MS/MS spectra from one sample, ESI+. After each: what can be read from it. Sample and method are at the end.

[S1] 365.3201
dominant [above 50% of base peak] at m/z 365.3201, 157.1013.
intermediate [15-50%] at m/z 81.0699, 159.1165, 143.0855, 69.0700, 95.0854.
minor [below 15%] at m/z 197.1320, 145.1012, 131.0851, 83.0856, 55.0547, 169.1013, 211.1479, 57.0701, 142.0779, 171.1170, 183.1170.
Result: The ion is C27H41+. Likely class: Steroids and steroid derivatives. Confidence 0.98. Elutes at 3.6 min.
Peak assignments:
- 55.0547 C4H7+
- 57.0701 C4H9+
- 69.0700 C5H9+
- 81.0699 C6H9+
- 83.0856 C6H11+
- 95.0854 C7H11+
- 131.0851 C10H11+
- 142.0779 C11H10+•
- 143.0855 C11H11+
- 145.1012 C11H13+
- 157.1013 C12H13+
- 159.1165 C12H15+
- 169.1013 C13H13+ (loss of C14H28)
- 171.1170 C13H15+ (loss of C14H26)
- 183.1170 C14H15+ (loss of C13H26)
- 197.1320 C15H17+ (loss of C12H24)
- 211.1479 C16H19+ (loss of C11H22)
- 365.3201 C27H41+ precursor

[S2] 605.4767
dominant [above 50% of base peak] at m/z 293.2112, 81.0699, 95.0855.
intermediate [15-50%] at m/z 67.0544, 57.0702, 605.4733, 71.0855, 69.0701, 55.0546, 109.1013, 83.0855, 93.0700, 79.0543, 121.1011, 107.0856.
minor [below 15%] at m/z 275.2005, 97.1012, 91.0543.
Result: Best ion formula, uncertain: C37H65O6+. Confidence 0.85. Elutes at 3.7 min.
Peak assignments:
- 55.0546 C4H7+
- 57.0702 C4H9+
- 67.0544 C5H7+
- 69.0701 C5H9+
- 71.0855 C5H11+
- 79.0543 C6H7+
- 81.0699 C6H9+
- 83.0855 C6H11+
- 91.0543 C7H7+
- 93.0700 C7H9+
- 95.0855 C7H11+
- 97.1012 C7H13+
- 107.0856 C8H11+
- 109.1013 C8H13+
- 121.1011 C9H13+
- 275.2005 C18H27O2+
- 293.2112 C18H29O3+
- 605.4733 C37H65O6+ precursor

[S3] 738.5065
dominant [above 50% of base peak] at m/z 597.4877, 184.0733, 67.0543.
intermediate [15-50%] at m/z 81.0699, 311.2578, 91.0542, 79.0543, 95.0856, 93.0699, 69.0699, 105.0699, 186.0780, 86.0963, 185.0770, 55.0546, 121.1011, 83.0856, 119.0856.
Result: The ion is C41H73NO8P+. Confidence 0.98. Elutes at 3.7 min.
Peak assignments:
- 55.0546 C4H7+
- 67.0543 C5H7+
- 69.0699 C5H9+
- 79.0543 C6H7+
- 81.0699 C6H9+
- 83.0856 C6H11+
- 86.0963 C5H12N+
- 91.0542 C7H7+
- 93.0699 C7H9+
- 95.0856 C7H11+
- 105.0699 C8H9+
- 119.0856 C9H11+
- 121.1011 C9H13+
- 184.0733 C5H15NO4P+
- 311.2578 C19H35O3+
- 597.4877 C39H65O4+ (loss of C2H8NO4P)

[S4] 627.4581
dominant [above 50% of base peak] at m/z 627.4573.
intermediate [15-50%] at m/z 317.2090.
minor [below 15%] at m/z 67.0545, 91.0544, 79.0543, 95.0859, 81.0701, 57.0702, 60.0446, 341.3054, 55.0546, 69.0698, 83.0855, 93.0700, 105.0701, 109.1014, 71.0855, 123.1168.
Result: Best ion formula, uncertain: C37H64NaO6+. Elutes at 3.7 min.
Peak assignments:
- 55.0546 C4H7+
- 57.0702 C4H9+
- 67.0545 C5H7+
- 69.0698 C5H9+
- 71.0855 C5H11+
- 79.0543 C6H7+
- 81.0701 C6H9+
- 83.0855 C6H11+
- 91.0544 C7H7+
- 93.0700 C7H9+
- 95.0859 C7H11+
- 105.0701 C8H9+
- 109.1014 C8H13+
- 123.1168 C9H15+
- 317.2090 C18H30NaO3+
- 341.3054 C21H41O3+
- 627.4573 C37H64NaO6+ precursor

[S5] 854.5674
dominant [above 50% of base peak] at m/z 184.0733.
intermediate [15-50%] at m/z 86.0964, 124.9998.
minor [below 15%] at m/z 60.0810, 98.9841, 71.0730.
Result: Level 3: PC 42:10 | C50H80NO8P | [M+H]+. Only the total of carbons and double bonds is known. Elutes at 3.9 min.
Peak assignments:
- 60.0810 C3H10N+
- 86.0964 C5H12N+
- 98.9841 H4O4P+
- 124.9998 C2H6O4P+
- 184.0733 C5H15NO4P+

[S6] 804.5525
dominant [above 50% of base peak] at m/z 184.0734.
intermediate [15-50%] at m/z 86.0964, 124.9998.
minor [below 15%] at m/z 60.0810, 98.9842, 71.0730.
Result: PC 38:7, C46H78NO8P, [M+H]+; phosphatidylcholine by its class-specific fragments. Elutes at 3.9 min.
Peak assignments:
- 60.0810 C3H10N+
- 86.0964 C5H12N+
- 98.9842 H4O4P+
- 124.9998 C2H6O4P+
- 184.0734 C5H15NO4P+

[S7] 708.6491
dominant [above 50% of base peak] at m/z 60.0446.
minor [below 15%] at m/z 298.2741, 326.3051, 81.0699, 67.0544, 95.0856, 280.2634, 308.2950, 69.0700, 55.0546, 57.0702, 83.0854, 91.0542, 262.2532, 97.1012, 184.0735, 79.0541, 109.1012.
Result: Best ion formula, uncertain: C44H86NO5+. Confidence 0.87. Elutes at 4.1 min.
Peak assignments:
- 55.0546 C4H7+
- 57.0702 C4H9+
- 60.0446 C2H6NO+
- 67.0544 C5H7+
- 69.0700 C5H9+
- 81.0699 C6H9+
- 83.0854 C6H11+
- 95.0856 C7H11+
- 280.2634 C18H34NO+
- 298.2741 C18H36NO2+
- 308.2950 C20H38NO+
- 326.3051 C20H40NO2+

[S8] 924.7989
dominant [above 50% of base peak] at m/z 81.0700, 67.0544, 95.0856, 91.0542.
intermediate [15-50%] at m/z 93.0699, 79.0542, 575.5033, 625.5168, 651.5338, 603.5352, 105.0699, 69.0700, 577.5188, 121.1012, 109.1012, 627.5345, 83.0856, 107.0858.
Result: Lipid: TG 56:6 (C59H102O6, [M+NH4]+). Elutes at 4.1 min.
Peak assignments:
- 67.0544 C5H7+
- 69.0700 C5H9+
- 79.0542 C6H7+
- 81.0700 C6H9+
- 83.0856 C6H11+
- 91.0542 C7H7+
- 93.0699 C7H9+
- 95.0856 C7H11+
- 105.0699 C8H9+
- 107.0858 C8H11+
- 109.1012 C8H13+
- 121.1012 C9H13+
- 575.5033 C37H67O4+
- 577.5188 C37H69O4+
- 603.5352 C39H71O4+
- 625.5168 C41H69O4+
- 627.5345 C41H71O4+
- 651.5338 C43H71O4+

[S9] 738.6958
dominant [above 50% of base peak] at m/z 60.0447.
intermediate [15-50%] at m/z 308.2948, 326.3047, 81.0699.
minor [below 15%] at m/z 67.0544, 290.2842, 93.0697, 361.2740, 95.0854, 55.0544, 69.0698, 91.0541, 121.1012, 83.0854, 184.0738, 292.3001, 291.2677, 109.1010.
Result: The ion is C46H92NO5+. Confidence 0.93. Elutes at 4.9 min.
Peak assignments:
- 55.0544 C4H7+
- 60.0447 C2H6NO+
- 67.0544 C5H7+
- 69.0698 C5H9+
- 81.0699 C6H9+
- 83.0854 C6H11+
- 91.0541 C7H7+
- 93.0697 C7H9+
- 95.0854 C7H11+
- 121.1012 C9H13+
- 290.2842 C20H36N+
- 308.2948 C20H38NO+
- 326.3047 C20H40NO2+
- 361.2740 C23H37O3+

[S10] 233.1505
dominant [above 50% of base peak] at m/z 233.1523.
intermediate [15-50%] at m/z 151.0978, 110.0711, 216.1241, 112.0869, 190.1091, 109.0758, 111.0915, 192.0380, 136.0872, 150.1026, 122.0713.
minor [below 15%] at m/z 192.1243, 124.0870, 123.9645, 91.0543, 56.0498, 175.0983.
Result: The ion is C11H17N6+. Confidence 0.93. Elutes at 4.9 min.
Peak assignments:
- 56.0498 C3H6N+ (loss of C8H11N5)
- 91.0543 C7H7+ (loss of C4H10N6)
- 109.0758 C6H9N2+ (loss of C5H8N4)
- 110.0711 C5H8N3+ (loss of C6H9N3)
- 111.0915 C6H11N2+ (loss of C5H6N4)
- 112.0869 C5H10N3+ (loss of C6H7N3)
- 122.0713 C6H8N3+ (loss of C5H9N3)
- 124.0870 C6H10N3+ (loss of C5H7N3)
- 136.0872 C7H10N3+ (loss of C4H7N3)
- 150.1026 C8H12N3+ (loss of C3H5N3)
- 151.0978 C7H11N4+ (loss of C4H6N2)
- 175.0983 C9H11N4+ (loss of C2H6N2)
- 190.1091 C9H12N5+ (loss of C2H5N)
- 192.1243 C9H14N5+ (loss of C2H3N)
- 216.1241 C11H14N5+ (loss of NH3)
- 233.1523 C11H17N6+ precursor

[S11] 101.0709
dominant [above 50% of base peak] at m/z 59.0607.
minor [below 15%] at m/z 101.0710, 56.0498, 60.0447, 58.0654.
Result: C4H9N2O+; most likely C4H8N2O as [M+H]+. No structure assigned. Confidence 0.80. Elutes at 5.0 min.
Peak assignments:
- 56.0498 C3H6N+ (loss of CH3NO)
- 59.0607 C2H7N2+ (loss of C2H2O)
- 60.0447 C2H6NO+ (loss of C2H3N)
- 101.0710 C4H9N2O+ precursor

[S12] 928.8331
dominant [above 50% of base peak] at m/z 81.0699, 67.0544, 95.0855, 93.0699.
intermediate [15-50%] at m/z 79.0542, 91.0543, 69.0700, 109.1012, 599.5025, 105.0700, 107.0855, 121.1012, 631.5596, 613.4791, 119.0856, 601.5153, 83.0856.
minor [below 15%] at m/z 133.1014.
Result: C59H110NO6+; most likely C59H106O6 as [M+NH4]+. No structure assigned. Likely class: Glycerolipids. Confidence 0.94. Elutes at 5.5 min.
Peak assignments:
- 67.0544 C5H7+
- 69.0700 C5H9+
- 79.0542 C6H7+
- 81.0699 C6H9+
- 83.0856 C6H11+
- 91.0543 C7H7+
- 93.0699 C7H9+
- 95.0855 C7H11+
- 105.0700 C8H9+
- 107.0855 C8H11+
- 109.1012 C8H13+
- 119.0856 C9H11+
- 121.1012 C9H13+
- 133.1014 C10H13+
- 599.5025 C39H67O4+

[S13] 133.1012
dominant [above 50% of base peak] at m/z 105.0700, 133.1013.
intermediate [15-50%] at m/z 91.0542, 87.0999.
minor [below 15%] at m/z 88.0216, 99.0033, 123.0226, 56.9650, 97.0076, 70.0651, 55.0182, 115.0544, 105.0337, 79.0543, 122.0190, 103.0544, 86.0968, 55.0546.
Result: The ion is C10H13+. Confidence 1.00. Elutes at 7.4 min.
Peak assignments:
- 79.0543 C6H7+ (loss of C4H6)
- 91.0542 C7H7+ (loss of C3H6)
- 105.0700 C8H9+ (loss of C2H4)
- 133.1013 C10H13+ precursor

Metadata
Organism: Mus musculus
Acquired on: Q Exactive
Preparation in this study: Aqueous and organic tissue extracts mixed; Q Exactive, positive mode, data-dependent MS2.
This injection: material: oesophagus tissue; method: Q Exactive, positive mode, ddMS2; extract: aqueous and organic extracts mixed
Title: Mice GIMap Oesophagus Positive
